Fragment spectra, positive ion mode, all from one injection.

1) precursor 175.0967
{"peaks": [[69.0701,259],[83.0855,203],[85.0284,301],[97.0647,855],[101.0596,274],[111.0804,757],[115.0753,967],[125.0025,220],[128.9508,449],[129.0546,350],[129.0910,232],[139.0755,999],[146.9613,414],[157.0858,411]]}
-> Likely formula C8H14O4 ([M+H]+, ion C8H15O4+). Confidence 0.83. Observed at 0.4 min.
Fragment ions: 157.0858 = C8H13O3+ (loss of H2O) | 139.0755 = C8H11O2+ (loss of 2 H2O) | 129.0910 = C7H13O2+ (loss of CH2O2) | 129.0546 = C6H9O3+ (loss of C2H6O) | 115.0753 = C6H11O2+ (loss of C2H4O2) | 111.0804 = C7H11O+ (loss of CH2O2 + H2O) | 101.0596 = C5H9O2+ (loss of C3H6O2) | 97.0647 = C6H9O+ (loss of C2H6O3) | 85.0284 = C4H5O2+ (loss of C4H10O2) | 83.0855 = C6H11+ (loss of C2H4O4) | 69.0701 = C5H9+

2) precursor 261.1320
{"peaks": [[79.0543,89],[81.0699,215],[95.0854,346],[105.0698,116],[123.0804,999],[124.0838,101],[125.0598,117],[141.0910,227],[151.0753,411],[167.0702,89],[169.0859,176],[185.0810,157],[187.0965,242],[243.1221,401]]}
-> Ion formula probably C12H21O6+. This ion alone may not settle the call. Confidence 0.71. Observed at 1.9 min.
Fragment ions: 243.1221 = C12H19O5+ (loss of H2O) | 187.0965 = C9H15O4+ (loss of C3H6O2) | 185.0810 = C9H13O4+ (loss of C3H8O2) | 169.0859 = C9H13O3+ (loss of C3H8O3) | 167.0702 = C9H11O3+ (loss of C3H10O3) | 151.0753 = C9H11O2+ | 141.0910 = C8H13O2+ | 125.0598 = C7H9O2+ | 105.0698 = C8H9+ | 95.0854 = C7H11+ | 81.0699 = C6H9+ | 79.0543 = C6H7+

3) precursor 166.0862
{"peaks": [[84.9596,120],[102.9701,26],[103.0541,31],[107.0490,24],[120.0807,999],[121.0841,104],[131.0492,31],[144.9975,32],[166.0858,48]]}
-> Composition C9H12NO2+; not identified further. Class: Carboxylic acids and derivatives. Possibly formed in the source. Confidence 1.00. Observed at 0.4 min.
Fragment ions: 166.0858 = C9H12NO2+ (precursor) | 120.0807 = C8H10N+ (loss of CH2O2)

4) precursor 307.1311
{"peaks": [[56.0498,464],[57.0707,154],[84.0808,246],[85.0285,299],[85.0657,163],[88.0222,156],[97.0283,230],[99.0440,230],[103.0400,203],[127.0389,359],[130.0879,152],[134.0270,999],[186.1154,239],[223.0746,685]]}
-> Likely formula C12H22N2O5S ([M+H]+, ion C12H23N2O5S+). Class: Carboxylic acids and derivatives. Confidence 0.99. Observed at 0.6 min.
Fragment ions: 223.0746 = C7H15N2O4S+ (loss of C5H8O) | 134.0270 = C4H8NO2S+ | 127.0389 = C6H7O3+ | 103.0400 = C4H7O3+ | 99.0440 = C5H7O2+ | 97.0283 = C5H5O2+ | 88.0222 = C3H6NS+ | 85.0657 = C5H9O+ | 85.0285 = C4H5O2+ | 84.0808 = C5H10N+ | 57.0707 = C4H9+ | 56.0498 = C3H6N+
Possible structures for C12H22N2O5S [M+H]+ (probability): CCCCC(=O)NC(CCSCC(N)C(=O)O)C(=O)O (14%) | not listed (86%)

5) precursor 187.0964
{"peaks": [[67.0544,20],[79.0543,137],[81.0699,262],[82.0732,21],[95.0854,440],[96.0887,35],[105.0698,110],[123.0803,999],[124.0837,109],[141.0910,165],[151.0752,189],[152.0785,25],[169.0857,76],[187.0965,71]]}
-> Composition C9H15O4+; not identified further. Confidence 1.00. Observed at 1.9 min.
Fragment ions: 187.0965 = C9H15O4+ (precursor) | 169.0857 = C9H13O3+ (loss of H2O) | 151.0752 = C9H11O2+ (loss of 2 H2O) | 141.0910 = C8H13O2+ (loss of CH2O2) | 105.0698 = C8H9+ (loss of CH6O4) | 95.0854 = C7H11+ (loss of C2H4O4) | 81.0699 = C6H9+ | 79.0543 = C6H7+

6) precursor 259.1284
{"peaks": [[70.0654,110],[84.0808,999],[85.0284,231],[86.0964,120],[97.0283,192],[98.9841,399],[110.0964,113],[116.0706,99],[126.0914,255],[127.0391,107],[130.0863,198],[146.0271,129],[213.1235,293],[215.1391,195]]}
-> Likely formula C11H18N2O5 ([M+H]+, ion C11H19N2O5+). Class: Carboxylic acids and derivatives. Confidence 0.93. Observed at 0.4 min.
Fragment ions: 215.1391 = C10H19N2O3+ (loss of CO2) | 213.1235 = C10H17N2O3+ (loss of CH2O2) | 130.0863 = C6H12NO2+ | 127.0391 = C6H7O3+ | 126.0914 = C7H12NO+ | 116.0706 = C5H10NO2+ | 110.0964 = C7H12N+ | 97.0283 = C5H5O2+ | 86.0964 = C5H12N+ | 85.0284 = C4H5O2+ | 84.0808 = C5H10N+ | 70.0654 = C4H8N+

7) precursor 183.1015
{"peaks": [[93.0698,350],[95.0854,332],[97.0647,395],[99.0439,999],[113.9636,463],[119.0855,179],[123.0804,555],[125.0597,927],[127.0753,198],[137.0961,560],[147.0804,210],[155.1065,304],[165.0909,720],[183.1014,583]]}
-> Composition C10H15O3+; not identified further. Possibly formed in the source. Confidence 1.00. Observed at 1.3 min.
Fragment ions: 183.1014 = C10H15O3+ (precursor) | 165.0909 = C10H13O2+ (loss of H2O) | 155.1065 = C9H15O2+ (loss of CO) | 147.0804 = C10H11O+ (loss of 2 H2O) | 137.0961 = C9H13O+ (loss of CH2O2) | 127.0753 = C7H11O2+ (loss of C3H4O) | 125.0597 = C7H9O2+ (loss of C3H6O) | 119.0855 = C9H11+ (loss of CH2O2 + H2O) | 99.0439 = C5H7O2+ (loss of C5H8O) | 97.0647 = C6H9O+ (loss of C4H6O2) | 95.0854 = C7H11+ (loss of C3H4O3) | 93.0698 = C7H9+ (loss of C3H6O3)

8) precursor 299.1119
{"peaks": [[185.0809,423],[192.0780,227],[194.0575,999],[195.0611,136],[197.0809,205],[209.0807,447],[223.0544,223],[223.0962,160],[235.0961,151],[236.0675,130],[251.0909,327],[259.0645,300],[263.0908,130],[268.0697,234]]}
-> Composition C14H19O7+; not identified further. Confidence 0.98. Observed at 1.7 min.
Fragment ions: 263.0908 = C14H15O5+ (loss of 2 H2O) | 251.0909 = C13H15O5+ (loss of CH4O2) | 236.0675 = C12H12O5+• | 235.0961 = C13H15O4+ (loss of CH2O2 + H2O) | 223.0962 = C12H15O4+ (loss of C2H4O3) | 209.0807 = C11H13O4+ (loss of C3H6O3) | 197.0809 = C10H13O4+ | 194.0575 = C10H10O4+• | 192.0780 = C11H12O3+• | 185.0809 = C9H13O4+

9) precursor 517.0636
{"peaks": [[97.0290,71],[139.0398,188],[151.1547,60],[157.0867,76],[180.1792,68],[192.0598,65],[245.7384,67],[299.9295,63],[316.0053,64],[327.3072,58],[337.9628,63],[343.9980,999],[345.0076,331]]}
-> Not annotated. Observed at 1.4 min.

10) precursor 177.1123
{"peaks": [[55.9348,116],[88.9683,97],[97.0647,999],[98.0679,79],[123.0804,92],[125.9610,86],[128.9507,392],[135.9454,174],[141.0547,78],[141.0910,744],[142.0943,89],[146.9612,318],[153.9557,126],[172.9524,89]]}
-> Likely formula C8H16O4 ([M+H]+, ion C8H17O4+). Confidence 0.93. Observed at 0.6 min.
Fragment ions: 141.0910 = C8H13O2+ (loss of 2 H2O) | 97.0647 = C6H9O+ (loss of C2H8O3)
Possible structures for C8H16O4 [M+H]+ (probability): CC(O)C1(O)CCC(O)OC1C (in silico) (18%) | 2,3-Dihydropyrenophorolic acid, CC(O)CCC(O)CCC(=O)O (4%) | not listed (78%)

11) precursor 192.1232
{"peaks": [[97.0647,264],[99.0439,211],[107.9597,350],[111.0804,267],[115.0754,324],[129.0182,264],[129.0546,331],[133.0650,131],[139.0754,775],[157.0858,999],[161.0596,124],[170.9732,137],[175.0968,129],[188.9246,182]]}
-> Likely formula C8H14O4 ([M+NH4]+, ion C8H18NO4+). Confidence 0.95. Observed at 0.5 min.
Fragment ions: 175.0968 = C8H15O4+ (loss of NH3) | 157.0858 = C8H13O3+ (loss of H2O + NH3) | 139.0754 = C8H11O2+ (loss of 2 H2O + NH3) | 129.0546 = C6H9O3+ (loss of C2H9NO) | 115.0754 = C6H11O2+ (loss of C2H7NO2) | 111.0804 = C7H11O+ (loss of CH7NO3) | 99.0439 = C5H7O2+ (loss of C3H11NO2) | 97.0647 = C6H9O+ (loss of C2H9NO3)

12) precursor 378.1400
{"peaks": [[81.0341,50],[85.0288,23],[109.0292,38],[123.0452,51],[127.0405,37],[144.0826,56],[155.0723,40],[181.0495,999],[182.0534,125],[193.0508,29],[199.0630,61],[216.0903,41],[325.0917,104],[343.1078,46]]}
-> Likely formula C15H20O10 ([M+NH4]+, ion C15H24NO10+). Confidence 0.97. Observed at 1.4 min.
Fragment ions: 325.0917 = C15H17O8+ (loss of 2 H2O + NH3) | 181.0495 = C9H9O4+ | 123.0452 = C7H7O2+ | 81.0341 = C5H5O+
Possible structures for C15H20O10 [M+NH4]+ (probability): COc1cc(C(=O)OCC2OC(O)C(O)C(O)C2O)cc(OC)c1O (13%) | not listed (87%)

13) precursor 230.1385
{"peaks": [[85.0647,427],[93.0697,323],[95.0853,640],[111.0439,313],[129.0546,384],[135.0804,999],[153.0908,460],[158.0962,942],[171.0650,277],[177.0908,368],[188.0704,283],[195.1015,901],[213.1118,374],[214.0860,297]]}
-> Composition C11H20NO4+; not identified further. Confidence 1.00. Observed at 1.5 min.
Fragment ions: 213.1118 = C11H17O4+ (loss of NH3) | 195.1015 = C11H15O3+ (loss of H2O + NH3) | 177.0908 = C11H13O2+ (loss of 2 H2O + NH3) | 171.0650 = C8H11O4+ (loss of C3H9N) | 158.0962 = C11H12N+ (loss of H8O4) | 129.0546 = C6H9O3+ | 111.0439 = C6H7O2+ | 95.0853 = C7H11+ | 93.0697 = C7H9+ | 85.0647 = C5H9O+

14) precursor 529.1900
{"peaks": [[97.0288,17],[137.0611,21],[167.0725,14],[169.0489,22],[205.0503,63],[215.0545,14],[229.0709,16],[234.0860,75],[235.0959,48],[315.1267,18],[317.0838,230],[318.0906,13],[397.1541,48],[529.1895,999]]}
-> Likely formula C22H34O13 ([M+Na]+, ion C22H34NaO13+). Confidence 0.91. Observed at 1.8 min.
Fragment ions: 529.1895 = C22H34NaO13+ (precursor) | 317.0838 = C11H18NaO9+ | 315.1267 = C11H23O10+ | 235.0959 = C13H15O4+ | 234.0860 = C11H15NaO4+• | 229.0709 = C10H13O6+ | 215.0545 = C9H11O6+ | 205.0503 = C11H9O4+ | 169.0489 = C8H9O4+ | 97.0288 = C5H5O2+

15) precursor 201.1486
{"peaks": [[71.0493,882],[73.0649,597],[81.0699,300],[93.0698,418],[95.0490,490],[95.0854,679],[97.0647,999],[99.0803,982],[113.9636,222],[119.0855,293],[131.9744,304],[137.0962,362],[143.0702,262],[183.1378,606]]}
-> Composition C11H21O3+; not identified further. Confidence 1.00. Observed at 1.8 min.
Fragment ions: 183.1378 = C11H19O2+ (loss of H2O) | 143.0702 = C7H11O3+ (loss of C4H10) | 137.0962 = C9H13O+ (loss of C2H8O2) | 119.0855 = C9H11+ (loss of C2H10O3) | 99.0803 = C6H11O+ | 97.0647 = C6H9O+ | 95.0854 = C7H11+ | 95.0490 = C6H7O+ | 93.0698 = C7H9+ | 81.0699 = C6H9+ | 73.0649 = C4H9O+ | 71.0493 = C4H7O+

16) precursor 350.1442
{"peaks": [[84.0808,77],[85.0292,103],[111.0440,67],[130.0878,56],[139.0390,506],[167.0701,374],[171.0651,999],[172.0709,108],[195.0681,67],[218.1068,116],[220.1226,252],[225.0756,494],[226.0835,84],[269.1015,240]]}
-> Likely formula C14H20O9 ([M+NH4]+, ion C14H24NO9+). Class: Organooxygen compounds. Confidence 0.96. Observed at 0.5 min.
Fragment ions: 269.1015 = C13H17O6+ (loss of CH7NO3) | 225.0756 = C11H13O5+ | 171.0651 = C8H11O4+ | 167.0701 = C9H11O3+ | 139.0390 = C7H7O3+ | 111.0440 = C6H7O2+ | 85.0292 = C4H5O2+
Possible structures for C14H20O9 [M+NH4]+ (probability): Koaburaside, COc1cc(OC2OC(CO)C(O)C(O)C2O)cc(OC)c1O (21%) | not listed (79%)

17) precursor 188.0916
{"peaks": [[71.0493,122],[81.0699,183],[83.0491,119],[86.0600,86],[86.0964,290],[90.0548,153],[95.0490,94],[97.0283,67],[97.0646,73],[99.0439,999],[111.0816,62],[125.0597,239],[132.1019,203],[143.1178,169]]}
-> Likely formula C8H13NO4 ([M+H]+, ion C8H14NO4+). Confidence 0.84. Observed at 0.5 min.
Fragment ions: 132.1019 = C6H14NO2+ (loss of C2O2) | 125.0597 = C7H9O2+ (loss of CH5NO2) | 111.0816 = C7H11O+ (loss of CH3NO3) | 99.0439 = C5H7O2+ (loss of C3H7NO2) | 97.0646 = C6H9O+ (loss of C2H5NO3) | 97.0283 = C5H5O2+ (loss of C3H9NO2) | 95.0490 = C6H7O+ (loss of C2H7NO3) | 90.0548 = C3H8NO2+ (loss of C5H6O2) | 86.0964 = C5H12N+ | 86.0600 = C4H8NO+ | 83.0491 = C5H7O+ | 81.0699 = C6H9+ | 71.0493 = C4H7O+
Possible structures for C8H13NO4 [M+H]+ (probability): 2-(4-oxopentanoylamino)propanoic acid, CC(=O)CCC(=O)NC(C)C(=O)O (49%) | not listed (51%)

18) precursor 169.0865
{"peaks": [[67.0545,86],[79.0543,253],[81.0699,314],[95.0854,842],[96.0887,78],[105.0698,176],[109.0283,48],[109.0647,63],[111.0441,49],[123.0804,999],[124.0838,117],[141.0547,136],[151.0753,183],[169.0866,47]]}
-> Composition C9H13O3+; not identified further. Confidence 1.00. Observed at 1.9 min.
Fragment ions: 169.0866 = C9H13O3+ (precursor) | 151.0753 = C9H11O2+ (loss of H2O) | 141.0547 = C7H9O3+ (loss of C2H4) | 111.0441 = C6H7O2+ (loss of C3H6O) | 109.0647 = C7H9O+ (loss of C2H4O2) | 109.0283 = C6H5O2+ (loss of C3H8O) | 105.0698 = C8H9+ (loss of CH2O2 + H2O) | 95.0854 = C7H11+ (loss of C2H2O3) | 81.0699 = C6H9+ (loss of C3H4O3) | 79.0543 = C6H7+ (loss of C3H6O3) | 67.0545 = C5H7+

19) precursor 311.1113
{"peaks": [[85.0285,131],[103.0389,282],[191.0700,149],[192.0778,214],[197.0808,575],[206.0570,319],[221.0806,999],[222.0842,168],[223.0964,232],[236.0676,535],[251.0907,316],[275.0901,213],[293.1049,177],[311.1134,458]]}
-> Composition C15H19O7+; not identified further. Confidence 0.99. Observed at 1.7 min.
Fragment ions: 311.1134 = C15H19O7+ (precursor) | 275.0901 = C15H15O5+ (loss of 2 H2O) | 251.0907 = C13H15O5+ (loss of C2H4O2) | 236.0676 = C12H12O5+• | 223.0964 = C12H15O4+ (loss of C3H4O3) | 221.0806 = C12H13O4+ (loss of C3H6O3) | 206.0570 = C11H10O4+• | 197.0808 = C10H13O4+ | 192.0778 = C11H12O3+• | 191.0700 = C11H11O3+ | 103.0389 = C4H7O3+ | 85.0285 = C4H5O2+

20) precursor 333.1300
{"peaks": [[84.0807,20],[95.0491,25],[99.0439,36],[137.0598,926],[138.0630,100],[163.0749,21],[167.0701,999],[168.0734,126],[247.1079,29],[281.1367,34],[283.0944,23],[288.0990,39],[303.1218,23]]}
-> Composition C18H21O6+; not identified further. Confidence 1.00. Observed at 1.5 min.
Fragment ions: 167.0701 = C9H11O3+ | 137.0598 = C8H9O2+

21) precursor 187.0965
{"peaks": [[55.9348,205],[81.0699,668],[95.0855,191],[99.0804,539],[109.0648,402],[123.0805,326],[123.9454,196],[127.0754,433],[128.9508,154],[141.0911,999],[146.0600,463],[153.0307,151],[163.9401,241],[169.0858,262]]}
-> Likely formula C9H14O4 ([M+H]+, ion C9H15O4+). Confidence 0.90. Observed at 0.7 min.
Fragment ions: 169.0858 = C9H13O3+ (loss of H2O) | 141.0911 = C8H13O2+ (loss of CH2O2) | 127.0754 = C7H11O2+ (loss of C2H4O2) | 109.0648 = C7H9O+ (loss of C2H6O3) | 99.0804 = C6H11O+ (loss of C3H4O3) | 95.0855 = C7H11+ (loss of C2H4O4) | 81.0699 = C6H9+

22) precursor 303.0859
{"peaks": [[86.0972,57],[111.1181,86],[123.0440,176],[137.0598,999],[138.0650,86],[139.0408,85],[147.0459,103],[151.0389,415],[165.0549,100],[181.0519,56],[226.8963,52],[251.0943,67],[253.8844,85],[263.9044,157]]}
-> Likely formula C16H14O6 ([M+H]+, ion C16H15O6+). Confidence 0.91. Observed at 0.7 min.
Fragment ions: 165.0549 = C9H9O3+ | 151.0389 = C8H7O3+ | 137.0598 = C8H9O2+ | 123.0440 = C7H7O2+

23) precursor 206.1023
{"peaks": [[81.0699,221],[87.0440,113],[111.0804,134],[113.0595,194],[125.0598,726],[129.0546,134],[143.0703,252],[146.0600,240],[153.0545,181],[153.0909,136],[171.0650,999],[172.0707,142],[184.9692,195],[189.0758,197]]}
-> Likely formula C8H12O5 ([M+NH4]+, ion C8H16NO5+). Confidence 0.96. Observed at 0.5 min.
Fragment ions: 189.0758 = C8H13O5+ (loss of NH3) | 171.0650 = C8H11O4+ (loss of H2O + NH3) | 153.0545 = C8H9O3+ (loss of 2 H2O + NH3) | 143.0703 = C7H11O3+ (loss of CH5NO2) | 129.0546 = C6H9O3+ (loss of C2H7NO2) | 125.0598 = C7H9O2+ (loss of CH7NO3) | 113.0595 = C6H9O2+ (loss of C2H7NO3) | 111.0804 = C7H11O+ (loss of CH5NO4) | 87.0440 = C4H7O2+ | 81.0699 = C6H9+

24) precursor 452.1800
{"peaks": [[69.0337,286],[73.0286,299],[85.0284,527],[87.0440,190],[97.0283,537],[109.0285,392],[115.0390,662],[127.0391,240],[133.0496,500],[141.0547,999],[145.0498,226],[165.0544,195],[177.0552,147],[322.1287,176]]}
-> Likely formula C18H26O12 ([M+NH4]+, ion C18H30NO12+). Confidence 0.96. Observed at 0.4 min.
Fragment ions: 322.1287 = C16H20NO6+ | 177.0552 = C10H9O3+ | 165.0544 = C9H9O3+ | 145.0498 = C6H9O4+ | 141.0547 = C7H9O3+ | 133.0496 = C5H9O4+ | 127.0391 = C6H7O3+ | 115.0390 = C5H7O3+ | 109.0285 = C6H5O2+ | 97.0283 = C5H5O2+ | 87.0440 = C4H7O2+ | 85.0284 = C4H5O2+ | 73.0286 = C3H5O2+ | 69.0337 = C4H5O+

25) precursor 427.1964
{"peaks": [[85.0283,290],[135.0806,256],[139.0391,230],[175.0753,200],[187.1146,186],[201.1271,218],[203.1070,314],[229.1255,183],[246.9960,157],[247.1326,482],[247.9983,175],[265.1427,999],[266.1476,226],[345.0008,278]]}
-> Likely formula C21H30O9 ([M+H]+, ion C21H31O9+). Confidence 0.93. Observed at 1.4 min.
Fragment ions: 265.1427 = C15H21O4+ | 247.1326 = C15H19O3+ | 203.1070 = C13H15O2+ | 201.1271 = C14H17O+ | 175.0753 = C11H11O2+ | 139.0391 = C7H7O3+ | 85.0283 = C4H5O2+

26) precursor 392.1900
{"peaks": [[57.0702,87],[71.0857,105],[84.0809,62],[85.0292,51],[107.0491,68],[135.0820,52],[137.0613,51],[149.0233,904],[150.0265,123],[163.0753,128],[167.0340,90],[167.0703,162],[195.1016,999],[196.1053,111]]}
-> Likely formula C17H26O9 ([M+NH4]+, ion C17H30NO9+). Confidence 0.96. Observed at 1.8 min.
Fragment ions: 195.1016 = C11H15O3+ | 167.0703 = C9H11O3+ | 167.0340 = C8H7O4+ | 163.0753 = C10H11O2+ | 149.0233 = C8H5O3+ | 107.0491 = C7H7O+ | 85.0292 = C4H5O2+ | 71.0857 = C5H11+ | 57.0702 = C4H9+
Possible structures for C17H26O9 [M+NH4]+ (probability): CCC(O)c1cc(OC)c(OC2OC(CO)C(O)C(O)C2O)c(OC)c1 (26%) | not listed (74%)

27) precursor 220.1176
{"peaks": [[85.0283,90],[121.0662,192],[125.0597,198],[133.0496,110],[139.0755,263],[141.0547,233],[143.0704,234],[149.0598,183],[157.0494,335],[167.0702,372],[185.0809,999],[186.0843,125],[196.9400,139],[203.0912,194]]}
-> Likely formula C9H14O5 ([M+NH4]+, ion C9H18NO5+). Confidence 0.96. Observed at 0.6 min.
Fragment ions: 203.0912 = C9H15O5+ (loss of NH3) | 185.0809 = C9H13O4+ (loss of H2O + NH3) | 167.0702 = C9H11O3+ (loss of 2 H2O + NH3) | 157.0494 = C7H9O4+ (loss of C2H9NO) | 149.0598 = C9H9O2+ (loss of H9NO3) | 143.0704 = C7H11O3+ (loss of C2H7NO2) | 141.0547 = C7H9O3+ (loss of C2H9NO2) | 139.0755 = C8H11O2+ (loss of CH7NO3) | 133.0496 = C5H9O4+ (loss of C4H9NO) | 125.0597 = C7H9O2+ (loss of C2H9NO3) | 85.0283 = C4H5O2+

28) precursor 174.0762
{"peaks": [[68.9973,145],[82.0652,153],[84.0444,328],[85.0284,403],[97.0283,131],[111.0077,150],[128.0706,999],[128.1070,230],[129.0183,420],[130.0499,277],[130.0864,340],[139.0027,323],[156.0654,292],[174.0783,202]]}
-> Likely formula C7H11NO4 ([M+H]+, ion C7H12NO4+). Confidence 0.91. Observed at 0.3 min.
Fragment ions: 156.0654 = C7H10NO3+ (loss of H2O) | 130.0864 = C6H12NO2+ (loss of CO2) | 130.0499 = C5H8NO3+ (loss of C2H4O) | 129.0183 = C5H5O4+ (loss of C2H7N) | 128.0706 = C6H10NO2+ (loss of CH2O2) | 111.0077 = C5H3O3+ (loss of C2H9NO) | 97.0283 = C5H5O2+ (loss of C2H7NO2) | 85.0284 = C4H5O2+ (loss of C3H7NO2) | 84.0444 = C4H6NO+ (loss of C3H6O3) | 82.0652 = C5H8N+ (loss of C2H4O4) | 68.9973 = C3HO2+

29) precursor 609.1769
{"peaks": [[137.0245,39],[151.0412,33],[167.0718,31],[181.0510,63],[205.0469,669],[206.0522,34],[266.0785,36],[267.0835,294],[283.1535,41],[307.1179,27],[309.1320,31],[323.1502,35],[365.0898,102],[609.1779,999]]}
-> Likely formula C26H34O15 ([M+Na]+, ion C26H34NaO15+). Class: Tannins. Confidence 0.92. Observed at 2.0 min.
Fragment ions: 609.1779 = C26H34NaO15+ (precursor) | 365.0898 = C10H21O14+ | 323.1502 = C17H23O6+ | 307.1179 = C16H19O6+ | 267.0835 = C11H16NaO6+ | 205.0469 = C9H10NaO4+
Possible structures for C26H34O15 [M+Na]+ (probability): COc1cc(C(=O)OCC2OC(OC(CO)C(O)c3cc(OC)c(O)c(OC)c3)C(O)C(O)C2O)cc(OC)c1O (22%) | COc1cc(C(=O)OCC2OC(Oc3c(OC)cc(C(O)C(O)CO)cc3OC)C(O)C(O)C2O)cc(OC)c1O (in silico) (15%) | not listed (63%)

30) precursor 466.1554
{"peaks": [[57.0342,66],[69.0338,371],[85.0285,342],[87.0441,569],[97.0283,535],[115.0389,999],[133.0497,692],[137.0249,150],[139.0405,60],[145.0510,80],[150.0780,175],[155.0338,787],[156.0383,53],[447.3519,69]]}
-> Likely formula C18H24O13 ([M+NH4]+, ion C18H28NO13+). Confidence 0.98. Observed at 0.8 min.
Fragment ions: 155.0338 = C7H7O4+ | 133.0497 = C5H9O4+ | 115.0389 = C5H7O3+ | 97.0283 = C5H5O2+ | 87.0441 = C4H7O2+ | 85.0285 = C4H5O2+ | 69.0338 = C4H5O+ | 57.0342 = C3H5O+
Possible structures for C18H24O13 [M+NH4]+ (probability): O=C(OC1OC(COC2OCC(O)(CO)C2O)C(O)C(O)C1O)c1ccc(O)c(O)c1 (13%) | O=C(O)c1ccc(O)c(OC2OC(COC3OCC(O)(CO)C3O)C(O)C(O)C2O)c1 (in silico) (4%) | O=C(O)c1ccc(OC2OC(COC3OCC(O)(CO)C3O)C(O)C(O)C2O)c(O)c1 (in silico) (4%) | not listed (79%)

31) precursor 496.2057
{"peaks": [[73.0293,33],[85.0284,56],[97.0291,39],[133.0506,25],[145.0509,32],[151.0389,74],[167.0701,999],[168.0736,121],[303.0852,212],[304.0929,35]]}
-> Likely formula C20H30O13 ([M+NH4]+, ion C20H34NO13+). Confidence 0.98. Observed at 0.6 min.
Fragment ions: 167.0701 = C9H11O3+ | 151.0389 = C8H7O3+ | 85.0284 = C4H5O2+

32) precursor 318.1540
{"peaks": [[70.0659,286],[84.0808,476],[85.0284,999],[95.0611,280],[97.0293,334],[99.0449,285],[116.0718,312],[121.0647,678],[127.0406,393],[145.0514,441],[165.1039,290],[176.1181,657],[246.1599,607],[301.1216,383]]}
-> Composition C14H24NO7+; not identified further. Confidence 0.98. Observed at 0.6 min.
Fragment ions: 121.0647 = C8H9O+ | 99.0449 = C5H7O2+ | 97.0293 = C5H5O2+ | 85.0284 = C4H5O2+

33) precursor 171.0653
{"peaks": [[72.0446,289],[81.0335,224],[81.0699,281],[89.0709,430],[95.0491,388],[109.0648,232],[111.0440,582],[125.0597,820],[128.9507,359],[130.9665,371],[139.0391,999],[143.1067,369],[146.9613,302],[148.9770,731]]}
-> Likely formula C8H10O4 ([M+H]+, ion C8H11O4+). Confidence 0.92. Observed at 0.5 min.
Fragment ions: 139.0391 = C7H7O3+ (loss of CH4O) | 125.0597 = C7H9O2+ (loss of CH2O2) | 111.0440 = C6H7O2+ (loss of C2H4O2) | 109.0648 = C7H9O+ (loss of CH2O3) | 95.0491 = C6H7O+ (loss of C2H4O3) | 81.0699 = C6H9+ (loss of C2H2O4) | 81.0335 = C5H5O+ (loss of C3H6O3)

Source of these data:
Species: Homo sapiens
Instrument: Q Exactive
Preparation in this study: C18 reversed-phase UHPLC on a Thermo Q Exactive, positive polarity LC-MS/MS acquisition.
This injection: material: feces; method: C18 RP-UHPLC, positive mode, Q Exactive
Dataset: ONR HumanStudy
